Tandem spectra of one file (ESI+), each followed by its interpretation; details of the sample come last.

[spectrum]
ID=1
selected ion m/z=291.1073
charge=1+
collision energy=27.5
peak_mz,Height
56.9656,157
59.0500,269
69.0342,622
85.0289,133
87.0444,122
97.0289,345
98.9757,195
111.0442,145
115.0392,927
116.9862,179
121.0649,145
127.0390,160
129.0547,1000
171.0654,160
The ion is C12H19O8+. Estimated probability 0.98.

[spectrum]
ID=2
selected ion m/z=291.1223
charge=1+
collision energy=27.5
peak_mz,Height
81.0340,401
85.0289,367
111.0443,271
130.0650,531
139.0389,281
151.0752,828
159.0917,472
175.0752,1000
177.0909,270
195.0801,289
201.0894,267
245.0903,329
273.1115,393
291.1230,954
The ion is C16H19O5+. Estimated probability 0.99.

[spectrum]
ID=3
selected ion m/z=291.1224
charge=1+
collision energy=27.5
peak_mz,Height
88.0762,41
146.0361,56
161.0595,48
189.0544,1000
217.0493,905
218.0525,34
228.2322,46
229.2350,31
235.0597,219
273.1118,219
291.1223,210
Likely formula C16H18O5 ([M+H]+, ion C16H19O5+). Estimated probability 0.94.

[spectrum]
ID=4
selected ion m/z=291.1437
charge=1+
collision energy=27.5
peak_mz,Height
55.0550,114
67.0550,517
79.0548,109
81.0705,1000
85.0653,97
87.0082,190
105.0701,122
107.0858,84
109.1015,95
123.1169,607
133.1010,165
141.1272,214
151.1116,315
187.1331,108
Likely formula C13H22O7 ([M+H]+, ion C13H23O7+). Estimated probability 0.98.

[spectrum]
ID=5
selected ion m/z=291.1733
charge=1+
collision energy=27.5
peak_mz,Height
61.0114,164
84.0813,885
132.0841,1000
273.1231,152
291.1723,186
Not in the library, but it fragments like Met-Leu (CSCCC(N)C(=O)NC(CC(C)C)C(=O)O) offset by +28.0313 = +C2H4. Likely C13H26N2O3S, observed as [M+H]+. Treat the relationship as a lead only.

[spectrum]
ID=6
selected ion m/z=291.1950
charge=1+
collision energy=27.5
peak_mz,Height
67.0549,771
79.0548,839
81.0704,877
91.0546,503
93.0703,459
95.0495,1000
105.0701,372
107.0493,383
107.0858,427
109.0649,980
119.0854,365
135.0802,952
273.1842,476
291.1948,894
The ion is C18H27O3+. Estimated probability 1.00.

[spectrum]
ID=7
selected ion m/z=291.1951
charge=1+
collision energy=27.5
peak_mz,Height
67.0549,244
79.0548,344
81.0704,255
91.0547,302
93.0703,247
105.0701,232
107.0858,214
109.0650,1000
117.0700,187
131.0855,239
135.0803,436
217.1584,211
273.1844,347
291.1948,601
The ion is C18H27O3+. Estimated probability 1.00.

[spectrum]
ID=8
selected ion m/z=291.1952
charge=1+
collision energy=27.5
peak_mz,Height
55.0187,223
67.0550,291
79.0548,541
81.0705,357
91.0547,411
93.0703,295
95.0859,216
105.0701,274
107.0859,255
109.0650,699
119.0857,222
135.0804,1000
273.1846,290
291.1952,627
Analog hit: FA 18:3;O2 | [M+H-H2O]+ | delta -2.0157 | -H2. Ion formula C18H27O3+. The link is tentative.

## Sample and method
Study organism: Clematis chinensis
Instrument: Q Exactive
Project: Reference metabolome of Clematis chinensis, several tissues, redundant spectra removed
